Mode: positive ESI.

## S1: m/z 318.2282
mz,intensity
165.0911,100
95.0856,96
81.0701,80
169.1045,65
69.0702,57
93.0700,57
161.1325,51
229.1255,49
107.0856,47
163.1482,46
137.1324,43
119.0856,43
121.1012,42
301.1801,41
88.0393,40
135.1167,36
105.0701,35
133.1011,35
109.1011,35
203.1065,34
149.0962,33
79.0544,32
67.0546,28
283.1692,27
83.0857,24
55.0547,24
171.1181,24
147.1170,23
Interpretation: Composition C16H32NO5+; not identified further. Another ion of the same compound would help confirm this. RT = 218 s.
Annotated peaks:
55.0547 = C4H7+
67.0546 = C5H7+
69.0702 = C5H9+
79.0544 = C6H7+
81.0701 = C6H9+
83.0857 = C6H11+
88.0393 = C3H6NO2+
93.0700 = C7H9+
95.0856 = C7H11+
105.0701 = C8H9+
107.0856 = C8H11+
109.1011 = C8H13+
119.0856 = C9H11+
121.1012 = C9H13+
133.1011 = C10H13+
135.1167 = C10H15+
137.1324 = C10H17+
147.1170 = C11H15+
149.0962 = C10H13O+
161.1325 = C12H17+
163.1482 = C12H19+
165.0911 = C10H13O2+

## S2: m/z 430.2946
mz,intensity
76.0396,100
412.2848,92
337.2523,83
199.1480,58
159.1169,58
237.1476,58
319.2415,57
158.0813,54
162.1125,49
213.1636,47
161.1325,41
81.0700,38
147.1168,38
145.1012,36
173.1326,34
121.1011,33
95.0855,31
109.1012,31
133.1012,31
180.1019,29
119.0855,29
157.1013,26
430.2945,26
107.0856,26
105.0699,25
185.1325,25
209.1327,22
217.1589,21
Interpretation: Composition C26H40NO4+; not identified further. Likely class: Steroids and steroid derivatives. RT = 224 s.
Annotated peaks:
76.0396 = C2H6NO2+
81.0700 = C6H9+
95.0855 = C7H11+
105.0699 = C8H9+
107.0856 = C8H11+
109.1012 = C8H13+
119.0855 = C9H11+
121.1011 = C9H13+
133.1012 = C10H13+
145.1012 = C11H13+
147.1168 = C11H15+
157.1013 = C12H13+
158.0813 = C7H12NO3+
159.1169 = C12H15+
161.1325 = C12H17+
162.1125 = C7H16NO3+
173.1326 = C13H17+
180.1019 = C10H14NO2+
185.1325 = C14H17+
199.1480 = C15H19+
209.1327 = C16H17+
213.1636 = C16H21+
217.1589 = C15H21O+
237.1476 = C14H21O3+
319.2415 = C24H31+
337.2523 = C24H33O+ (C2H7NO3 lost)
412.2848 = C26H38NO3+ (H2O lost)
430.2945 = C26H40NO4+ (precursor)

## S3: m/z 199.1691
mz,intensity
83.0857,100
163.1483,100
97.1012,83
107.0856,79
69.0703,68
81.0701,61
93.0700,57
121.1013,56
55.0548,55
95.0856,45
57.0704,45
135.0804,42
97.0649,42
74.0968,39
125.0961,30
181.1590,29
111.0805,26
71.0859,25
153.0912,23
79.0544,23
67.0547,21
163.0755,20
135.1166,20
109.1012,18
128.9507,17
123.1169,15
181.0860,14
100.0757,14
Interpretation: Composition C12H23O2+; not identified further. RT = 226 s.
Structure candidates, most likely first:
5-Dodecanolide, CCCCCCCC1CCCC(=O)O1 as [M+H]+ (30%)
3-hydroxylauric acid, CCCCCCCCCC(O)CC(=O)O as [M+H-H2O]+ (3%)
other (67%)
Annotated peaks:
55.0548 = C4H7+
57.0704 = C4H9+
67.0547 = C5H7+
69.0703 = C5H9+
71.0859 = C5H11+
79.0544 = C6H7+
81.0701 = C6H9+
83.0857 = C6H11+
93.0700 = C7H9+
95.0856 = C7H11+
97.0649 = C6H9O+
97.1012 = C7H13+
107.0856 = C8H11+ (C4H12O2 lost)
109.1012 = C8H13+ (C4H10O2 lost)
111.0805 = C7H11O+ (C5H12O lost)
121.1013 = C9H13+ (C3H10O2 lost)
123.1169 = C9H15+ (C3H8O2 lost)
125.0961 = C8H13O+ (C4H10O lost)
135.1166 = C10H15+ (C2H8O2 lost)
163.1483 = C12H19+ (2 H2O lost)
181.1590 = C12H21O+ (H2O lost)

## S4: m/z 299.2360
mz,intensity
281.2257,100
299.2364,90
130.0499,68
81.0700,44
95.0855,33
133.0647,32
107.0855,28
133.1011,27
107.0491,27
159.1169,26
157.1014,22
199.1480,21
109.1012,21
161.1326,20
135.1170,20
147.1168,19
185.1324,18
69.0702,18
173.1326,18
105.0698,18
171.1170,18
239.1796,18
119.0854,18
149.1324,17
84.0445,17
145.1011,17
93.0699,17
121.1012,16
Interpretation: Composition C21H31O+; not identified further. RT = 222 s.
Annotated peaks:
69.0702 = C5H9+
81.0700 = C6H9+
93.0699 = C7H9+
95.0855 = C7H11+
105.0698 = C8H9+
107.0491 = C7H7O+
107.0855 = C8H11+
109.1012 = C8H13+
119.0854 = C9H11+
121.1012 = C9H13+
133.0647 = C9H9O+
133.1011 = C10H13+
135.1170 = C10H15+
145.1011 = C11H13+
147.1168 = C11H15+
149.1324 = C11H17+
157.1014 = C12H13+
159.1169 = C12H15+
161.1326 = C12H17+
171.1170 = C13H15+
173.1326 = C13H17+
185.1324 = C14H17+
199.1480 = C15H19+
239.1796 = C18H23+ (C3H8O lost)
281.2257 = C21H29+ (H2O lost)
299.2364 = C21H31O+ (precursor)

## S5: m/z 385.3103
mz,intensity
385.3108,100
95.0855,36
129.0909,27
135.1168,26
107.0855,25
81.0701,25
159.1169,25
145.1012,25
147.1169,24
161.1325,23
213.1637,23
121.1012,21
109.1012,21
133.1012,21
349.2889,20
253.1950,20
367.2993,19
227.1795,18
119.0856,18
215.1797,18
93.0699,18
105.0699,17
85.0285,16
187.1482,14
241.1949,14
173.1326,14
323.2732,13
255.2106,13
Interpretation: Composition C26H41O2+; not identified further. Likely class: Steroids and steroid derivatives. May be an in-source fragment. RT = 227 s.
Annotated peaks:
81.0701 = C6H9+
85.0285 = C4H5O2+
93.0699 = C7H9+
95.0855 = C7H11+
105.0699 = C8H9+
107.0855 = C8H11+
109.1012 = C8H13+
119.0856 = C9H11+
121.1012 = C9H13+
129.0909 = C7H13O2+
133.1012 = C10H13+
135.1168 = C10H15+
145.1012 = C11H13+
147.1169 = C11H15+
159.1169 = C12H15+
161.1325 = C12H17+
173.1326 = C13H17+
187.1482 = C14H19+
213.1637 = C16H21+
215.1797 = C16H23+
227.1795 = C17H23+
241.1949 = C18H25+
253.1950 = C19H25+
255.2106 = C19H27+
323.2732 = C24H35+ (C2H6O2 lost)
349.2889 = C26H37+ (2 H2O lost)
367.2993 = C26H39O+ (H2O lost)
385.3108 = C26H41O2+ (precursor)

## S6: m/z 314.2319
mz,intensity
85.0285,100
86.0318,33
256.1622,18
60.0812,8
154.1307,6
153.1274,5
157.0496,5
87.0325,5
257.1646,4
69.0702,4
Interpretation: [M+H]+ of CAR 10:1, C17H31NO4 (rule-based lipid annotation). RT = 222 s.
Annotated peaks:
60.0812 = C3H10N+
69.0702 = C5H9+
85.0285 = C4H5O2+
153.1274 = C10H17O+
157.0496 = C7H9O4+

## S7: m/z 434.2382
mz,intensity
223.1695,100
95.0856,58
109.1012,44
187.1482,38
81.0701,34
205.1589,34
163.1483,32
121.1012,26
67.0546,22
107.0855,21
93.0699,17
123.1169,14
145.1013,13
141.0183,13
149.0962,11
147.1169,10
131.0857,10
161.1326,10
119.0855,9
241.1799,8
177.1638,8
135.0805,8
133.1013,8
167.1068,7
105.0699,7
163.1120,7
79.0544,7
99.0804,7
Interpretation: Ion C20H36NO9+, likely [M+NH4]+ of C20H32O9; structure open. RT = 218 s.
Annotated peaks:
67.0546 = C5H7+
79.0544 = C6H7+
81.0701 = C6H9+
93.0699 = C7H9+
95.0856 = C7H11+
99.0804 = C6H11O+
105.0699 = C8H9+
107.0855 = C8H11+
109.1012 = C8H13+
119.0855 = C9H11+
121.1012 = C9H13+
123.1169 = C9H15+
131.0857 = C10H11+
133.1013 = C10H13+
135.0805 = C9H11O+
141.0183 = C6H5O4+
145.1013 = C11H13+
147.1169 = C11H15+
149.0962 = C10H13O+
161.1326 = C12H17+
163.1120 = C11H15O+
163.1483 = C12H19+
167.1068 = C10H15O2+
177.1638 = C13H21+
187.1482 = C14H19+
205.1589 = C14H21O+
223.1695 = C14H23O2+
241.1799 = C14H25O3+

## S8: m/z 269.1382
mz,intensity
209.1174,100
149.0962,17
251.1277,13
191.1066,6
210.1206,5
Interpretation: Ion C14H21O5+, likely [M+H]+ of C14H20O5; structure open. RT = 228 s.
Structure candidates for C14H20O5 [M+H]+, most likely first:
3,4-dimethyl-5-carboxyethyl-2-furanpentanoic acid, Cc1c(CCCCC(=O)O)oc(CCC(=O)O)c1C (45%)
CCCCCc1oc(CCC(=O)O)c(C(=O)O)c1C (21%)
2-[3-(carboxymethyl)-5-hydroxy-1-adamantyl]acetic acid, O=C(O)CC12CC3CC(O)(C1)CC(CC(=O)O)(C3)C2 (4%)
CC1CCC2CC(=O)OC3OC4(C)CCC1C23OO4 (3%)
other (27%)
Annotated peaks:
149.0962 = C10H13O+
191.1066 = C12H15O2+ (C2H6O3 lost)
209.1174 = C12H17O3+ (C2H4O2 lost)
251.1277 = C14H19O4+ (H2O lost)

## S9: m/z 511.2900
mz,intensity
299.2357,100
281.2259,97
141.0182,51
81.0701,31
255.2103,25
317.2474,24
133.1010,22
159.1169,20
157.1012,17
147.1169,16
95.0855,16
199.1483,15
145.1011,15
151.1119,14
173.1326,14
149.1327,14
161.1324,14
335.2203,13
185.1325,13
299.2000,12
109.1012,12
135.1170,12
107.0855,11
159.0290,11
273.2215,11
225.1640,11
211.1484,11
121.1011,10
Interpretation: Ion C27H43O9+, likely [M+H]+ of C27H42O9; structure open. Likely class: Steroids and steroid derivatives. RT = 222 s.
Annotated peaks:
81.0701 = C6H9+
95.0855 = C7H11+
107.0855 = C8H11+
109.1012 = C8H13+
121.1011 = C9H13+
133.1010 = C10H13+
135.1170 = C10H15+
141.0182 = C6H5O4+
145.1011 = C11H13+
147.1169 = C11H15+
149.1327 = C11H17+
151.1119 = C10H15O+
157.1012 = C12H13+
159.0290 = C6H7O5+
159.1169 = C12H15+
161.1324 = C12H17+
173.1326 = C13H17+
185.1325 = C14H17+
199.1483 = C15H19+
211.1484 = C16H19+
225.1640 = C17H21+
255.2103 = C19H27+
273.2215 = C19H29O+
281.2259 = C21H29+
299.2000 = C20H27O2+
299.2357 = C21H31O+
317.2474 = C21H33O2+
335.2203 = C20H31O4+

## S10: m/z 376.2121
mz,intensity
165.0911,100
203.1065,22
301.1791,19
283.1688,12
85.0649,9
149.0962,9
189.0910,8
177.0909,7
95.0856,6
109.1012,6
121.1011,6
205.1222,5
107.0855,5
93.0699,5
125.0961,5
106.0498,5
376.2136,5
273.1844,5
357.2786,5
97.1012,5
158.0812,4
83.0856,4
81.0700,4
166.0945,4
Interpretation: Composition C21H30NO5+; not identified further. RT = 224 s.
Annotated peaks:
81.0700 = C6H9+
83.0856 = C6H11+
85.0649 = C5H9O+
93.0699 = C7H9+
95.0856 = C7H11+
97.1012 = C7H13+
106.0498 = C3H8NO3+
107.0855 = C8H11+
109.1012 = C8H13+
121.1011 = C9H13+
125.0961 = C8H13O+
149.0962 = C10H13O+
158.0812 = C7H12NO3+
165.0911 = C10H13O2+
177.0909 = C11H13O2+
189.0910 = C12H13O2+
203.1065 = C13H15O2+
205.1222 = C13H17O2+
273.1844 = C18H25O2+
283.1688 = C19H23O2+ (C2H7NO3 lost)
301.1791 = C19H25O3+ (C2H5NO2 lost)
376.2136 = C21H30NO5+ (precursor)

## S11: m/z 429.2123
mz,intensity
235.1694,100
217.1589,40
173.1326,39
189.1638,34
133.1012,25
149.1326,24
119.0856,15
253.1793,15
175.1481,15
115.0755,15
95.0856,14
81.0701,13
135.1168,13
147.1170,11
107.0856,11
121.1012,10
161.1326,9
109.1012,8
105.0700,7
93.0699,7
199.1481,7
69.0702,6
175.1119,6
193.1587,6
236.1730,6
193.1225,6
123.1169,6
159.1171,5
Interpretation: Ion C21H33O9+, likely [M+H]+ of C21H32O9; structure open. RT = 219 s.
Annotated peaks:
69.0702 = C5H9+
81.0701 = C6H9+
93.0699 = C7H9+
95.0856 = C7H11+
105.0700 = C8H9+
107.0856 = C8H11+
109.1012 = C8H13+
115.0755 = C6H11O2+
119.0856 = C9H11+
121.1012 = C9H13+
123.1169 = C9H15+
133.1012 = C10H13+
135.1168 = C10H15+
147.1170 = C11H15+
149.1326 = C11H17+
159.1171 = C12H15+
161.1326 = C12H17+
173.1326 = C13H17+
175.1119 = C12H15O+
175.1481 = C13H19+
189.1638 = C14H21+
193.1225 = C12H17O2+
193.1587 = C13H21O+
199.1481 = C15H19+
217.1589 = C15H21O+
235.1694 = C15H23O2+
253.1793 = C15H25O3+

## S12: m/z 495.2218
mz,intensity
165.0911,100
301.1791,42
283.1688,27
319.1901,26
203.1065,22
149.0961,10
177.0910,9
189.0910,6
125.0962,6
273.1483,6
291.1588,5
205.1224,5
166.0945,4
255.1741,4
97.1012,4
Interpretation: Composition C25H35O10+; not identified further. RT = 223 s.
Annotated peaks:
97.1012 = C7H13+
125.0962 = C8H13O+
149.0961 = C10H13O+
165.0911 = C10H13O2+
177.0910 = C11H13O2+
189.0910 = C12H13O2+
203.1065 = C13H15O2+
205.1224 = C13H17O2+
255.1741 = C18H23O+
273.1483 = C17H21O3+
283.1688 = C19H23O2+
291.1588 = C17H23O4+
301.1791 = C19H25O3+
319.1901 = C19H27O4+

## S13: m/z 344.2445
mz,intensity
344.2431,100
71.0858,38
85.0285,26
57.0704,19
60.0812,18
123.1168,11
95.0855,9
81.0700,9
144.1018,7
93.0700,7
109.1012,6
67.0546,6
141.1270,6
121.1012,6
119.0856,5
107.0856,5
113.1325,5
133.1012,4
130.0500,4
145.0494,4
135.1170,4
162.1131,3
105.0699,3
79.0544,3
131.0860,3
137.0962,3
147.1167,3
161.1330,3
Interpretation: CAR 11:1;O, C18H33NO5, [M+H]+; acylcarnitine by its class-specific fragments. RT = 221 s.
Annotated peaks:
57.0704 = C4H9+
60.0812 = C3H10N+
67.0546 = C5H7+
71.0858 = C5H11+
79.0544 = C6H7+
81.0700 = C6H9+
85.0285 = C4H5O2+
93.0700 = C7H9+
95.0855 = C7H11+
105.0699 = C8H9+
107.0856 = C8H11+
109.1012 = C8H13+
113.1325 = C8H17+
119.0856 = C9H11+
121.1012 = C9H13+
123.1168 = C9H15+
130.0500 = C5H8NO3+
131.0860 = C10H11+
133.1012 = C10H13+
135.1170 = C10H15+
137.0962 = C9H13O+
141.1270 = C9H17O+
144.1018 = C7H14NO2+
145.0494 = C6H9O4+
147.1167 = C11H15+
161.1330 = C12H17+
162.1131 = C7H16NO3+
344.2431 = C18H34NO5+ (precursor)

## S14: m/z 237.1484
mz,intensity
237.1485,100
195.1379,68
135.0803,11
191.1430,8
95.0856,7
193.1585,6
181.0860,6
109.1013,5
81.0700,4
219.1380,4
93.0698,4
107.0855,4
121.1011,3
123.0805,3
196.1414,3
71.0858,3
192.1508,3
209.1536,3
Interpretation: Composition C14H21O3+; not identified further. RT = 224 s.
Annotated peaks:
71.0858 = C5H11+
81.0700 = C6H9+
93.0698 = C7H9+
95.0856 = C7H11+
107.0855 = C8H11+
109.1013 = C8H13+
121.1011 = C9H13+
123.0805 = C8H11O+
135.0803 = C9H11O+
181.0860 = C10H13O3+ (C4H8 lost)
191.1430 = C13H19O+ (CH2O2 lost)
193.1585 = C13H21O+ (CO2 lost)
195.1379 = C12H19O2+ (C2H2O lost)
209.1536 = C13H21O2+ (CO lost)
219.1380 = C14H19O2+ (H2O lost)
237.1485 = C14H21O3+ (precursor)

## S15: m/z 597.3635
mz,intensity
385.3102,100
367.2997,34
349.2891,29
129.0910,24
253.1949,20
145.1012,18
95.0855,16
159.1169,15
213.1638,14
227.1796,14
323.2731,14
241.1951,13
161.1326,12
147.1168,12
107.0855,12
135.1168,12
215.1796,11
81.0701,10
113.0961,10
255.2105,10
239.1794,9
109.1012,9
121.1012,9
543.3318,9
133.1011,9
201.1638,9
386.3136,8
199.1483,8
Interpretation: Composition C32H53O10+; not identified further. RT = 226 s.
Annotated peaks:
81.0701 = C6H9+
95.0855 = C7H11+
107.0855 = C8H11+
109.1012 = C8H13+
113.0961 = C7H13O+
121.1012 = C9H13+
129.0910 = C7H13O2+
133.1011 = C10H13+
135.1168 = C10H15+
145.1012 = C11H13+
147.1168 = C11H15+
159.1169 = C12H15+
161.1326 = C12H17+
199.1483 = C15H19+
201.1638 = C15H21+
213.1638 = C16H21+
215.1796 = C16H23+
227.1796 = C17H23+
239.1794 = C18H23+
241.1951 = C18H25+
253.1949 = C19H25+
255.2105 = C19H27+
323.2731 = C24H35+
367.2997 = C26H39O+
385.3102 = C26H41O2+
543.3318 = C32H47O7+ (3 H2O lost)

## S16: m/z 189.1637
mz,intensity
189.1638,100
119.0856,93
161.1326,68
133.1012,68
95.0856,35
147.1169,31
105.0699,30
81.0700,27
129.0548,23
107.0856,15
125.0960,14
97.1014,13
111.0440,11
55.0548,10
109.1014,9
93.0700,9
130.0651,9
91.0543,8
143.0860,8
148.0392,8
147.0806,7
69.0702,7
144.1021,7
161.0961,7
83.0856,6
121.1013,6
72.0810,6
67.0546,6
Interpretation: Composition C14H21+; not identified further. RT = 220 s.
Annotated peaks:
55.0548 = C4H7+
67.0546 = C5H7+
69.0702 = C5H9+
81.0700 = C6H9+
83.0856 = C6H11+
91.0543 = C7H7+ (C7H14 lost)
93.0700 = C7H9+ (C7H12 lost)
95.0856 = C7H11+ (C7H10 lost)
97.1014 = C7H13+ (C7H8 lost)
105.0699 = C8H9+ (C6H12 lost)
107.0856 = C8H11+ (C6H10 lost)
109.1014 = C8H13+ (C6H8 lost)
119.0856 = C9H11+ (C5H10 lost)
121.1013 = C9H13+ (C5H8 lost)
133.1012 = C10H13+ (C4H8 lost)
147.1169 = C11H15+ (C3H6 lost)
161.1326 = C12H17+ (C2H4 lost)
189.1638 = C14H21+ (precursor)

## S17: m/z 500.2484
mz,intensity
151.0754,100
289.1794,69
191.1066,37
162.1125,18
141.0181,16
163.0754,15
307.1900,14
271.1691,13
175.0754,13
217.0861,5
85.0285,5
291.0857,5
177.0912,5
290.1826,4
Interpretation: Ion C24H38NO10+, likely [M+NH4]+ of C24H34O10; structure open. RT = 220 s.
Annotated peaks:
85.0285 = C4H5O2+
141.0181 = C6H5O4+
151.0754 = C9H11O2+
162.1125 = C7H16NO3+
163.0754 = C10H11O2+
175.0754 = C11H11O2+
177.0912 = C11H13O2+
191.1066 = C12H15O2+
217.0861 = C13H13O3+
271.1691 = C18H23O2+
289.1794 = C18H25O3+
307.1900 = C18H27O4+

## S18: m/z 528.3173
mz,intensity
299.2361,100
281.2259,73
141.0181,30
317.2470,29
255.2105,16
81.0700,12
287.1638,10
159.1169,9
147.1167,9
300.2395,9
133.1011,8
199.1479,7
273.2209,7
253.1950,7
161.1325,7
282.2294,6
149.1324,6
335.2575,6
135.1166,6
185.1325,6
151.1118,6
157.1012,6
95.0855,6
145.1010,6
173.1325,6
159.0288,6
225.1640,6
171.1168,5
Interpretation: Ion C27H46NO9+, likely [M+NH4]+ of C27H42O9; structure open. RT = 221 s.
Annotated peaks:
81.0700 = C6H9+
95.0855 = C7H11+
133.1011 = C10H13+
135.1166 = C10H15+
141.0181 = C6H5O4+
145.1010 = C11H13+
147.1167 = C11H15+
149.1324 = C11H17+
151.1118 = C10H15O+
157.1012 = C12H13+
159.0288 = C6H7O5+
159.1169 = C12H15+
161.1325 = C12H17+
171.1168 = C13H15+
173.1325 = C13H17+
185.1325 = C14H17+
199.1479 = C15H19+
225.1640 = C17H21+
253.1950 = C19H25+
255.2105 = C19H27+
273.2209 = C19H29O+
281.2259 = C21H29+
287.1638 = C18H23O3+
299.2361 = C21H31O+
317.2470 = C21H33O2+
335.2575 = C21H35O3+

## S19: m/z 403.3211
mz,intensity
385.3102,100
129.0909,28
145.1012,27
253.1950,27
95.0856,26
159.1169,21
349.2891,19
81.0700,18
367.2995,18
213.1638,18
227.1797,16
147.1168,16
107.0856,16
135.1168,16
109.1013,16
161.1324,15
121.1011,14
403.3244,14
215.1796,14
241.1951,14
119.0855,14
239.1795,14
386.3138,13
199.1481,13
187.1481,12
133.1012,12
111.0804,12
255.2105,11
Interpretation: Composition C26H43O3+; not identified further. May be an in-source fragment. RT = 227 s.
Annotated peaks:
81.0700 = C6H9+
95.0856 = C7H11+
107.0856 = C8H11+
109.1013 = C8H13+
111.0804 = C7H11O+
119.0855 = C9H11+
121.1011 = C9H13+
129.0909 = C7H13O2+
133.1012 = C10H13+
135.1168 = C10H15+
145.1012 = C11H13+
147.1168 = C11H15+
159.1169 = C12H15+
161.1324 = C12H17+
187.1481 = C14H19+
199.1481 = C15H19+
213.1638 = C16H21+
215.1796 = C16H23+
227.1797 = C17H23+
241.1951 = C18H25+
255.2105 = C19H27+
349.2891 = C26H37+ (3 H2O lost)
367.2995 = C26H39O+ (2 H2O lost)
385.3102 = C26H41O2+ (H2O lost)
403.3244 = C26H43O3+ (precursor)

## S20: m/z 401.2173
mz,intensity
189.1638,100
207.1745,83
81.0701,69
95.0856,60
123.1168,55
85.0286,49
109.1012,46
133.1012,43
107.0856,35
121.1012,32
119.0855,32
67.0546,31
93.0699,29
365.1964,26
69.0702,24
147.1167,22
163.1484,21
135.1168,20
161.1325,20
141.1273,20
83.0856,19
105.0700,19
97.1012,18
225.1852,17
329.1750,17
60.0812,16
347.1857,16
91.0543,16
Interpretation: Composition C20H33O8+; not identified further. RT = 225 s.
Annotated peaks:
67.0546 = C5H7+
69.0702 = C5H9+
81.0701 = C6H9+
83.0856 = C6H11+
85.0286 = C4H5O2+
91.0543 = C7H7+
93.0699 = C7H9+
95.0856 = C7H11+
97.1012 = C7H13+
105.0700 = C8H9+
107.0856 = C8H11+
109.1012 = C8H13+
119.0855 = C9H11+
121.1012 = C9H13+
123.1168 = C9H15+
133.1012 = C10H13+
135.1168 = C10H15+
141.1273 = C9H17O+
147.1167 = C11H15+
161.1325 = C12H17+
163.1484 = C12H19+
189.1638 = C14H21+
207.1745 = C14H23O+
225.1852 = C14H25O2+
329.1750 = C20H25O4+ (H8O4 lost)
347.1857 = C20H27O5+ (3 H2O lost)
365.1964 = C20H29O6+ (2 H2O lost)

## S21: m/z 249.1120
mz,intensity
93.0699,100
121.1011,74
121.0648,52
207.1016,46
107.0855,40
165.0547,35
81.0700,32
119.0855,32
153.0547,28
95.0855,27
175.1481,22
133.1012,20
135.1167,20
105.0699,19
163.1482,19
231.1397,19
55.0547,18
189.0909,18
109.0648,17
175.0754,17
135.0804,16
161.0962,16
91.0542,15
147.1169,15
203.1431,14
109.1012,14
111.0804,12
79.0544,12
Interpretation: Composition C14H17O4+; not identified further. RT = 219 s.
Annotated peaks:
55.0547 = C4H7+
79.0544 = C6H7+
81.0700 = C6H9+
91.0542 = C7H7+
93.0699 = C7H9+
95.0855 = C7H11+
105.0699 = C8H9+
107.0855 = C8H11+
109.0648 = C7H9O+
109.1012 = C8H13+
111.0804 = C7H11O+
119.0855 = C9H11+
121.0648 = C8H9O+
121.1011 = C9H13+
133.1012 = C10H13+
135.0804 = C9H11O+
135.1167 = C10H15+
147.1169 = C11H15+
153.0547 = C8H9O3+ (C6H8O lost)
161.0962 = C11H13O+ (C3H4O3 lost)
165.0547 = C9H9O3+ (C5H8O lost)
175.0754 = C11H11O2+ (C3H6O2 lost)
189.0909 = C12H13O2+ (C2H4O2 lost)
207.1016 = C12H15O3+ (C2H2O lost)

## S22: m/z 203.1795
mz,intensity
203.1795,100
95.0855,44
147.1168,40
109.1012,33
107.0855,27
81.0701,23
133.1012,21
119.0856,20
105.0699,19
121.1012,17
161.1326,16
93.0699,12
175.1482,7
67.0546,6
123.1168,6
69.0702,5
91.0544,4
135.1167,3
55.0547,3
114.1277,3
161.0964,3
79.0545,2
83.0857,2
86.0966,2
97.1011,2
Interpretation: Composition C15H23+; not identified further. RT = 218 s.
Annotated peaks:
55.0547 = C4H7+
67.0546 = C5H7+
69.0702 = C5H9+
79.0545 = C6H7+
81.0701 = C6H9+
83.0857 = C6H11+
91.0544 = C7H7+
93.0699 = C7H9+
95.0855 = C7H11+
97.1011 = C7H13+
105.0699 = C8H9+ (C7H14 lost)
107.0855 = C8H11+ (C7H12 lost)
109.1012 = C8H13+ (C7H10 lost)
119.0856 = C9H11+ (C6H12 lost)
121.1012 = C9H13+ (C6H10 lost)
123.1168 = C9H15+ (C6H8 lost)
133.1012 = C10H13+ (C5H10 lost)
135.1167 = C10H15+ (C5H8 lost)
147.1168 = C11H15+ (C4H8 lost)
161.1326 = C12H17+ (C3H6 lost)
175.1482 = C13H19+ (C2H4 lost)
203.1795 = C15H23+ (precursor)

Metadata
Sample origin: Homo sapiens
Mass spectrometer: Q Exactive
Preparation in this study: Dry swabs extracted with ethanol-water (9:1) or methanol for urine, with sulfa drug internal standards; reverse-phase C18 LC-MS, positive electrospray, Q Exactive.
Sample: extract: methanol; method: C18 positive ESI, Q Exactive; clinical group: healthy; material: urine
Title: Amerindians UrbanizationGradient
